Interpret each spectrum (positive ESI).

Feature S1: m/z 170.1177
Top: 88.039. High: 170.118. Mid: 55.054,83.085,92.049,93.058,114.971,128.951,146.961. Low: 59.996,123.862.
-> Ion formula C9H16NO2+; adduct and structure open. May be an in-source fragment. RT 4.9 min.
Annotated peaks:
  m/z 55.054 C4H7+
  m/z 83.085 C6H11+ (C3H5NO2 lost)
  m/z 88.039 C3H6NO2+ (C6H10 lost)
  m/z 92.049 C6H6N+ (C3H10O2 lost)
  m/z 170.118 C9H16NO2+ precursor

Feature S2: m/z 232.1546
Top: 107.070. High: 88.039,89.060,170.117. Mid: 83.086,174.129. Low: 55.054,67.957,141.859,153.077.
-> Ion formula C11H22NO4+; adduct and structure open. RT 4.9 min.
Annotated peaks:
  m/z 55.054 C4H7+
  m/z 83.086 C6H11+
  m/z 88.039 C3H6NO2+
  m/z 89.060 C4H9O2+
  m/z 107.070 C4H11O3+
  m/z 170.117 C9H16NO2+ (C2H6O2 lost)

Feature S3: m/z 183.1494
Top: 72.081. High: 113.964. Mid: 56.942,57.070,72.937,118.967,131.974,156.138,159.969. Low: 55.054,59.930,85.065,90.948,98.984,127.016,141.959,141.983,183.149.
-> Likely formula C10H18N2O ([M+H]+, ion C10H19N2O+). RT 4.9 min.
Annotated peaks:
  m/z 57.070 C4H9+
  m/z 72.081 C4H10N+
  m/z 156.138 C9H18NO+ (HCN lost)
  m/z 183.149 C10H19N2O+ precursor

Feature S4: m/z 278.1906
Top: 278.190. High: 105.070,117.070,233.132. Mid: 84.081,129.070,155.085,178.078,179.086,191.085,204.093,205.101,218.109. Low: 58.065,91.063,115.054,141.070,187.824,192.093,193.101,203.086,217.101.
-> Putatively Amitriptyline (C20H23N, [M+H]+): CN(C)CCC=C1c2ccccc2CCc2ccccc21 Regioisomers cannot be ruled out by MS2. Class: Benzenoids > Dibenzocycloheptenes. RT 5.3 min.
Annotated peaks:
  m/z 58.065 C3H8N+ dimethyliminium
  m/z 84.081 C5H10N+
  m/z 105.070 C8H9+
  m/z 115.054 C9H7+
  m/z 117.070 C9H9+
  m/z 129.070 C10H9+
  m/z 141.070 C11H9+
  m/z 155.085 C12H11+
  m/z 178.078 C14H10+•
  m/z 179.086 C14H11+ (C6H13N lost)
  m/z 191.085 C15H11+ (C5H13N lost)
  m/z 193.101 C15H13+ (C5H11N lost)
  m/z 204.093 C16H12+•
  m/z 205.101 C16H13+ (C4H11N lost)
  m/z 218.109 C17H14+•
  m/z 233.132 C18H17+ (C2H7N lost)
  m/z 278.190 C20H24N+ precursor

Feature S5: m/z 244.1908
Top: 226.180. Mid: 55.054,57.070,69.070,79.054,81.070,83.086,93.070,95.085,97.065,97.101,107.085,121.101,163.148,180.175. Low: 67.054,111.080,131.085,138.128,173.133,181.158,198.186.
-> Likely formula C13H25NO3 ([M+H]+, ion C13H26NO3+). RT 5.4 min.
Annotated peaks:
  m/z 55.054 C4H7+
  m/z 57.070 C4H9+
  m/z 67.054 C5H7+
  m/z 69.070 C5H9+
  m/z 79.054 C6H7+
  m/z 81.070 C6H9+
  m/z 83.086 C6H11+
  m/z 93.070 C7H9+
  m/z 95.085 C7H11+
  m/z 97.065 C6H9O+
  m/z 97.101 C7H13+
  m/z 107.085 C8H11+
  m/z 111.080 C7H11O+
  m/z 121.101 C9H13+
  m/z 131.085 C10H11+
  m/z 163.148 C12H19+ (CH7NO3 lost)
  m/z 173.133 C13H17+ (H9NO3 lost)
  m/z 180.175 C12H22N+ (CH2O2 + H2O lost)
  m/z 226.180 C13H24NO2+ (H2O lost)
Ranked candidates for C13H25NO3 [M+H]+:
  21% 13-amino-13-oxotridecanoic acid, NC(=O)CCCCCCCCCCCC(=O)O (in silico)
  79% something else

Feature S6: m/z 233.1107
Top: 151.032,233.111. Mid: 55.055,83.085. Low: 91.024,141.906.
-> Likely formula C13H16N2S ([M+H]+, ion C13H17N2S+). RT 5.6 min.
Annotated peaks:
  m/z 55.055 C4H7+
  m/z 83.085 C6H11+
  m/z 151.032 C7H7N2S+ (C6H10 lost)
  m/z 233.111 C13H17N2S+ precursor
Ranked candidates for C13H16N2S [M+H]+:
  33% N-Cyclohexyl-1,3-benzothiazol-2-amine, c1ccc2sc(NC3CCCCC3)nc2c1
  67% something else

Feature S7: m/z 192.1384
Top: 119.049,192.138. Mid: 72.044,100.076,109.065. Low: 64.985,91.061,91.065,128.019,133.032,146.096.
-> Ion formula C12H18NO+; adduct and structure open. Class: Benzene and substituted derivatives. RT 5.9 min.
Annotated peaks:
  m/z 72.044 C3H6NO+
  m/z 100.076 C5H10NO+ (C7H8 lost)
  m/z 109.065 C7H9O+ (C5H9N lost)
  m/z 119.049 C8H7O+ (C4H11N lost)
  m/z 146.096 C10H12N+ (C2H6O lost)
  m/z 192.138 C12H18NO+ precursor

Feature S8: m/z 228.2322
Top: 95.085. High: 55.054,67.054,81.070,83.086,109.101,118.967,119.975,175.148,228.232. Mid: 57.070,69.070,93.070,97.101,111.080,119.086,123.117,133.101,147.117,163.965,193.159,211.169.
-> Ion formula C14H30NO+; adduct and structure open. RT 5.9 min.
Annotated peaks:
  m/z 55.054 C4H7+
  m/z 57.070 C4H9+
  m/z 67.054 C5H7+
  m/z 69.070 C5H9+
  m/z 81.070 C6H9+
  m/z 83.086 C6H11+
  m/z 93.070 C7H9+
  m/z 95.085 C7H11+
  m/z 97.101 C7H13+
  m/z 109.101 C8H13+
  m/z 111.080 C7H11O+
  m/z 123.117 C9H15+
  m/z 228.232 C14H30NO+ precursor

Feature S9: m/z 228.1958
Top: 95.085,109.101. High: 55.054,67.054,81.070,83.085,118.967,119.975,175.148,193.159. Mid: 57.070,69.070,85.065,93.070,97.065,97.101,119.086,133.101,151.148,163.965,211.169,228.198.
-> Ion formula C13H26NO2+; adduct and structure open. RT 5.9 min.
Annotated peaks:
  m/z 55.054 C4H7+
  m/z 57.070 C4H9+
  m/z 67.054 C5H7+
  m/z 69.070 C5H9+
  m/z 81.070 C6H9+
  m/z 83.085 C6H11+
  m/z 85.065 C5H9O+
  m/z 93.070 C7H9+
  m/z 95.085 C7H11+
  m/z 97.065 C6H9O+
  m/z 97.101 C7H13+
  m/z 109.101 C8H13+
  m/z 119.086 C9H11+
  m/z 133.101 C10H13+ (C3H13NO2 lost)
  m/z 151.148 C11H19+ (C2H7NO2 lost)
  m/z 175.148 C13H19+ (2 H2O + NH3 lost)
  m/z 193.159 C13H21O+ (H2O + NH3 lost)
  m/z 211.169 C13H23O2+ (NH3 lost)
  m/z 228.198 C13H26NO2+ precursor

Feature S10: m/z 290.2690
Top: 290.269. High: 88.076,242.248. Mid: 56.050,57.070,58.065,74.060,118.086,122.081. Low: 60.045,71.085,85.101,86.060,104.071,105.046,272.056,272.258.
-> Ion formula C16H36NO3+; adduct and structure open. Class: Organonitrogen compounds. RT 5.9 min.
Annotated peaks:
  m/z 56.050 C3H6N+
  m/z 57.070 C4H9+
  m/z 58.065 C3H8N+
  m/z 60.045 C2H6NO+
  m/z 71.085 C5H11+
  m/z 74.060 C3H8NO+
  m/z 85.101 C6H13+
  m/z 88.076 C4H10NO+
  m/z 118.086 C5H12NO2+
  m/z 122.081 C4H12NO3+
  m/z 242.248 C15H32NO+ (CH4O2 lost)
  m/z 272.258 C16H34NO2+ (H2O lost)
  m/z 290.269 C16H36NO3+ precursor

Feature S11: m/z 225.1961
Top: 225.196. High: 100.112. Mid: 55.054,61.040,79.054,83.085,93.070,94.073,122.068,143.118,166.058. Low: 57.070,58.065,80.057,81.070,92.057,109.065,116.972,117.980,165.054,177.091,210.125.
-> [M+H]+ of C13H24N2O: Dicyclohexylurea, O=C(NC1CCCCC1)NC1CCCCC1. Class: Organic carbonic acids and derivatives. RT 6.0 min.
Annotated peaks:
  m/z 55.054 C4H7+
  m/z 57.070 C4H9+
  m/z 58.065 C3H8N+
  m/z 79.054 C6H7+
  m/z 81.070 C6H9+
  m/z 83.085 C6H11+
  m/z 93.070 C7H9+
  m/z 100.112 C6H14N+
  m/z 109.065 C7H9O+
  m/z 143.118 C7H15N2O+ (C6H10 lost)
  m/z 225.196 C13H25N2O+ precursor
Ranked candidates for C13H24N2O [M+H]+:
  95% Dicyclohexylurea, O=C(NC1CCCCC1)NC1CCCCC1
  5% something else

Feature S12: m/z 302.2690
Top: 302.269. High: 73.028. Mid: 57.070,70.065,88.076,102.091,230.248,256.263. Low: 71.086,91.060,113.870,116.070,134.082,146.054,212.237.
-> Likely formula C17H35NO3 ([M+H]+, ion C17H36NO3+). RT 6.0 min.
Annotated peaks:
  m/z 57.070 C4H9+
  m/z 70.065 C4H8N+
  m/z 71.086 C5H11+
  m/z 73.028 C3H5O2+
  m/z 88.076 C4H10NO+
  m/z 102.091 C5H12NO+
  m/z 116.070 C5H10NO2+
  m/z 134.082 C5H12NO3+
  m/z 212.237 C14H30N+ (C3H6O3 lost)
  m/z 230.248 C14H32NO+ (C3H4O2 lost)
  m/z 256.263 C16H34NO+ (CH2O2 lost)
  m/z 302.269 C17H36NO3+ precursor

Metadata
MS platform: Q Exactive
This injection: run type: blank
Dataset: BAAT knockout mouse metabolome
Tags: Mouse, bile acid, BAAT
